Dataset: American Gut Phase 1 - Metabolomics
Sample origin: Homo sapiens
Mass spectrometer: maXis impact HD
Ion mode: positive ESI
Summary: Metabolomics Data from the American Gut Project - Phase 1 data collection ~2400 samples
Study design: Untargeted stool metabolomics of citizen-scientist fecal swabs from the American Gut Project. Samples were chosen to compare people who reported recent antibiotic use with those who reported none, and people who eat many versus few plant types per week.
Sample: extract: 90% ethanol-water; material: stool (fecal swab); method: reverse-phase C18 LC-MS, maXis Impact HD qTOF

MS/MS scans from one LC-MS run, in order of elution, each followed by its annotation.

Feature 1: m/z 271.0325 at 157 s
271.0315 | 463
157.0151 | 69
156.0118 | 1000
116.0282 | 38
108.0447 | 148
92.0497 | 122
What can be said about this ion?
[M+H]+ of sulfamethizole (C9H10N4O2S2); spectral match. N(c1nnc(C)s1)S(=O)(=O)c1ccc(N)cc1. Class: Benzenoids / Benzene and substituted derivatives.

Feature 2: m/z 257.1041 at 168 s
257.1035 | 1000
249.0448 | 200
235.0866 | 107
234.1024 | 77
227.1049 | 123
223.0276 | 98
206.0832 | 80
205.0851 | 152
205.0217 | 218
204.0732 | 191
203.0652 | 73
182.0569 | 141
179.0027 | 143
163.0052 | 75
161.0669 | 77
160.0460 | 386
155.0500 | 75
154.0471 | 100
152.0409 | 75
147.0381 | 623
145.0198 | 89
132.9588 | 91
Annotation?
Not annotated.

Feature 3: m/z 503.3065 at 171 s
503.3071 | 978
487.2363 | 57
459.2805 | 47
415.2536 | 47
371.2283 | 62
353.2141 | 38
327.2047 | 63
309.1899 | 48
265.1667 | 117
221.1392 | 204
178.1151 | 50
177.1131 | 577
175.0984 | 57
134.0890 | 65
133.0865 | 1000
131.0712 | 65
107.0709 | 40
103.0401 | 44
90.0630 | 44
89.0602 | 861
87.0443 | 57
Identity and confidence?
C22H46O12, seen as [M+H]+. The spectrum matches undecaethylene glycol, O(CCOCCO)CCOCCOCCOCCOCCOCCOCCOCCOCCO (MSI level 2).

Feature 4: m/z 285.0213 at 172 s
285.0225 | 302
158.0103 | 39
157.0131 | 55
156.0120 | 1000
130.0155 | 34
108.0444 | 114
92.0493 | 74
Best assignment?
Sulfachloropyridazine, C10H9ClN4O2S, [M+H]+, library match (level 2). SMILES Nc1ccc(S(=O)(=O)Nc2ccc(Cl)nn2)cc1 Alternative with the same formula: Sulfaclozine (Nc1ccc(S(=O)(=O)Nc2cncc(Cl)n2)cc1).

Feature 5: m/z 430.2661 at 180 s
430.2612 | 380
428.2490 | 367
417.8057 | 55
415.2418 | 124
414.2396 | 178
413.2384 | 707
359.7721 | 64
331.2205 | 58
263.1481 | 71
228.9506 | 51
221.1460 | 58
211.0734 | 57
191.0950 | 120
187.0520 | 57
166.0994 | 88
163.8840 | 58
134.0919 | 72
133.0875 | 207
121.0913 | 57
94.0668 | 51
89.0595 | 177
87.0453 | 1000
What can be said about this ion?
Likely formula C18H36O10 ([M+NH4]+, ion C18H40NO10+).
Ranked candidates for C18H36O10 [M+NH4]+: 0.20 CC(=O)OCCOCCOCCOCCOCCOCCOCCOCCO (in silico); 0.80 none of these

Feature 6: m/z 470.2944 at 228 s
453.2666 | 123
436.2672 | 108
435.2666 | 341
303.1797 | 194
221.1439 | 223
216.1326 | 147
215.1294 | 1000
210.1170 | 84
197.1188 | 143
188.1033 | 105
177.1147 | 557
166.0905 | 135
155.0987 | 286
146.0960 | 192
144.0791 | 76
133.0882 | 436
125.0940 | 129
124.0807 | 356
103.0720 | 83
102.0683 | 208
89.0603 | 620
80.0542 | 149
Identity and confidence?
Composition C21H44NO10+; not identified further.

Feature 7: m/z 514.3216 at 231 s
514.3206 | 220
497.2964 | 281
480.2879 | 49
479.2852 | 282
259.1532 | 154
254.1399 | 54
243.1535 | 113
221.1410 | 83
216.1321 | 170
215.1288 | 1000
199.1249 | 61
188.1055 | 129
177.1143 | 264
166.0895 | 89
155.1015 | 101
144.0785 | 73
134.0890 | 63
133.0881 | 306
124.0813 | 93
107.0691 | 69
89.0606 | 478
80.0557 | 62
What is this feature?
Composition C23H48NO11+; not identified further.

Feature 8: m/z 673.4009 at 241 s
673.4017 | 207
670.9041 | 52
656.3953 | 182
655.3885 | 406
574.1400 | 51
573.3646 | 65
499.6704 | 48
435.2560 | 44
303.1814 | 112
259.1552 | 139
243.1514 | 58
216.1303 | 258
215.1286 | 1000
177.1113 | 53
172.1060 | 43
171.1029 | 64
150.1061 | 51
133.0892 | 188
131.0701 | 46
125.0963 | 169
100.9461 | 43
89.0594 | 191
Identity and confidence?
Likely formula C31H60O15 ([M+H]+, ion C31H61O15+).
Ranked candidates for C31H60O15 [M+H]+: 0.22 O=C(O)CCCCCCCC(=O)OCCOCCOCCOCCOCCOCCOCCOCCOCCOCCOCCO (in silico); 0.78 none of these

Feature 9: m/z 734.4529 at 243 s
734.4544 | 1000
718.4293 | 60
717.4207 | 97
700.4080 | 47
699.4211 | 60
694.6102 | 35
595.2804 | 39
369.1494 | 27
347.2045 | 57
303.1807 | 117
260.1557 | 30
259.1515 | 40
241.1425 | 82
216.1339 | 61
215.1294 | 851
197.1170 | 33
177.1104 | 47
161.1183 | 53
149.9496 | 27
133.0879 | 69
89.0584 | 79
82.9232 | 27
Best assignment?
Likely formula C33H64O16 ([M+NH4]+, ion C33H68NO16+).
Ranked candidates for C33H64O16 [M+NH4]+: 0.19 O=C(O)CCCCCCCC(=O)OCCOCCOCCOCCOCCOCCOCCOCCOCCOCCOCCOCCO (in silico); 0.81 none of these

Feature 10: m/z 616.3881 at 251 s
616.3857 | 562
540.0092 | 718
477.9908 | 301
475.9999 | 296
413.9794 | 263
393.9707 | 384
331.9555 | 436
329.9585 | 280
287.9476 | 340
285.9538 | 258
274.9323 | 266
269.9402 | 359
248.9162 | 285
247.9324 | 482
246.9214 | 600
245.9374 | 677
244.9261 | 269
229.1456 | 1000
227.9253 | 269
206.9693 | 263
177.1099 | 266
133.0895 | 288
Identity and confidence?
No confident match or formula.

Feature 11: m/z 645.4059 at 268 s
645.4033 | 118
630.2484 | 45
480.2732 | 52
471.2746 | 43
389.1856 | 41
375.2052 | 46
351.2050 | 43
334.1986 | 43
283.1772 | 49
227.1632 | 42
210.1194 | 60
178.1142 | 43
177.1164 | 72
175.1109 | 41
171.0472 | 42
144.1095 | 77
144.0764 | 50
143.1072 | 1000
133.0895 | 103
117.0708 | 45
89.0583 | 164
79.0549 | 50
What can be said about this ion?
Composition C30H61O14+; not identified further.

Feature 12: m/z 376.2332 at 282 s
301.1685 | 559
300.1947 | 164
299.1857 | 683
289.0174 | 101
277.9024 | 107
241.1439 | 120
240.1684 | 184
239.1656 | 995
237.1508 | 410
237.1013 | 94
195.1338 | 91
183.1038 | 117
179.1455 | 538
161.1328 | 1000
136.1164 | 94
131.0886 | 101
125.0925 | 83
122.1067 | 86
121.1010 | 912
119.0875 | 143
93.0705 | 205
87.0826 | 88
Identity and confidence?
Likely formula C18H30O7 ([M+NH4]+, ion C18H34NO7+).
